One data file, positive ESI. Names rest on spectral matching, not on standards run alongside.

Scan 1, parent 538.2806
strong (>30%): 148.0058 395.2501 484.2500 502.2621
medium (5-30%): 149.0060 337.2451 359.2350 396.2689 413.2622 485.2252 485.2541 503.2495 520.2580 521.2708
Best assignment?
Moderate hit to Taurocholic acid, C(CC(C)C1CCC2C3C(O)CC4CC(O)CCC4(C)C3CC(O)C12C)C(O)=NCCS(=O)(=O)O; C26H45NO7S as [M+Na]+. The formula is firmer than the structure. Belongs to Lipids and lipid-like molecules / Steroids and steroid derivatives. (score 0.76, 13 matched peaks). Observed at 273 s.

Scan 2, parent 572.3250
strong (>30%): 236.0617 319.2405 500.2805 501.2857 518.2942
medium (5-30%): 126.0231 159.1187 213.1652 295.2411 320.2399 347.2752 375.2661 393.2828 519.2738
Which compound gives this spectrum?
Best ion formula, uncertain: C29H50NO8S+. Another ion of the same compound would help confirm this. Estimated probability 0.74. Observed at 278 s.

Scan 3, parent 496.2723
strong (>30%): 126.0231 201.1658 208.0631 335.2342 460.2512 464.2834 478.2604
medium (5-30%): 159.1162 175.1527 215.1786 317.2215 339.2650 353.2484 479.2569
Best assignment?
Ion formula C26H42NO6S+; adduct and structure open. Class: Steroids and steroid derivatives. Estimated probability 0.99. Observed at 286 s.

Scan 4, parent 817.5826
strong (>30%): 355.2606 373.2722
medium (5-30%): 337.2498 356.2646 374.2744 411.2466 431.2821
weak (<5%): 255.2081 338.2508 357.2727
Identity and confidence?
Ion formula C48H81O10+; adduct and structure open. Class: Steroids and steroid derivatives. Estimated probability 1.00. Observed at 296 s.
Candidates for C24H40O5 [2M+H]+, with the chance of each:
- 0.30 cholic acid, CC(CCC(=O)O)C1CCC2C3C(O)CC4CC(O)CCC4(C)C3CC(O)C12C
- 0.70 none of these

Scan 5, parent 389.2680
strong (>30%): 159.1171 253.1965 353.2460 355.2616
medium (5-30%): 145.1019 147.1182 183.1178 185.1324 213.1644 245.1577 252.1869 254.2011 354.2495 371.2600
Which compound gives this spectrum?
Ion formula C24H37O4+; adduct and structure open. Class: Steroids and steroid derivatives. Estimated probability 1.00. Observed at 298 s.

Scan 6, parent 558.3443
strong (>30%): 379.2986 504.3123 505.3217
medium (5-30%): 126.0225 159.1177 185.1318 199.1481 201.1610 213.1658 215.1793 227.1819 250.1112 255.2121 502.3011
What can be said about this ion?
Likely formula C29H51NO7S ([M+H]+, ion C29H52NO7S+). Class: Steroids and steroid derivatives. Estimated probability 0.89. Observed at 300 s.
Candidates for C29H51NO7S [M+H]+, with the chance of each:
- 0.44 CC(CCCC(C)C1CCC2C3C(O)CC4CC(O)CCC4(C)C3CC(O)C12C)C(=O)NCCS(=O)(=O)O
- 0.56 none of these

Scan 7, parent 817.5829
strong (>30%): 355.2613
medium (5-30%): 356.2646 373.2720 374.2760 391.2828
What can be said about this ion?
Ion formula C48H81O10+; adduct and structure open. Class: Steroids and steroid derivatives. Estimated probability 1.00. Observed at 303 s.
Candidates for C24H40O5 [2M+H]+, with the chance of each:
- 0.30 cholic acid, CC(CCC(=O)O)C1CCC2C3C(O)CC4CC(O)CCC4(C)C3CC(O)C12C
- 0.70 none of these

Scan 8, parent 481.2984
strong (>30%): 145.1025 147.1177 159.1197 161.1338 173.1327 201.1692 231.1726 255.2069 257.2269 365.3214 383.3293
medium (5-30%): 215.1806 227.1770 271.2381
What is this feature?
Likely formula C27H48O7S ([M+H-2H2O]+, ion C27H45O5S+). Class: Steroids and steroid derivatives. Estimated probability 0.91. Observed at 327 s.
Candidates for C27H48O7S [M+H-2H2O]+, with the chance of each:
- 0.10 CC(CCCC(C)C1CCC2C3C(O)CC4CC(O)CCC4(C)C3CC(O)C12C)COS(=O)(=O)O (in silico)
- 0.90 none of these

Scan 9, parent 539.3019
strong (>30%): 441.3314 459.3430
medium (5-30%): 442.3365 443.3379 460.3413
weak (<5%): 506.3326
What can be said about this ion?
Likely formula C27H48O7S ([M+Na]+, ion C27H48NaO7S+). Class: Steroids and steroid derivatives. Estimated probability 0.96. Observed at 328 s.

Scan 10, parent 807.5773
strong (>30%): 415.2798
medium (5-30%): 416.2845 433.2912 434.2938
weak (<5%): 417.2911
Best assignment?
Ion formula C48H80NaO8+; adduct and structure open. Class: Steroids and steroid derivatives. Estimated probability 1.00. Observed at 335 s.

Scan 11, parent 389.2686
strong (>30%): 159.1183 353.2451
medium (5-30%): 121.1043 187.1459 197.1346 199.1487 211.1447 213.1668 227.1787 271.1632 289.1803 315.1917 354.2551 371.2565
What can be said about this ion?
Ion formula C24H37O4+; adduct and structure open. Class: Steroids and steroid derivatives. Estimated probability 0.99. Observed at 337 s.

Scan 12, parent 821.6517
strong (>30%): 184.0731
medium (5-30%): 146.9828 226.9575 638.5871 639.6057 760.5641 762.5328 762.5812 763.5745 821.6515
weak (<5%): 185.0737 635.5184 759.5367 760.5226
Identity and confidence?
Ion formula C46H91N2NaO6P+; adduct and structure open. Estimated probability 0.97. Observed at 490 s.

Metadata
Source given for the study: animalia
Instrument: maXis
Preparation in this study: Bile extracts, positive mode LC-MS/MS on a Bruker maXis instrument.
Method: positive mode LC-MS/MS, maXis
Material: bile
Dataset: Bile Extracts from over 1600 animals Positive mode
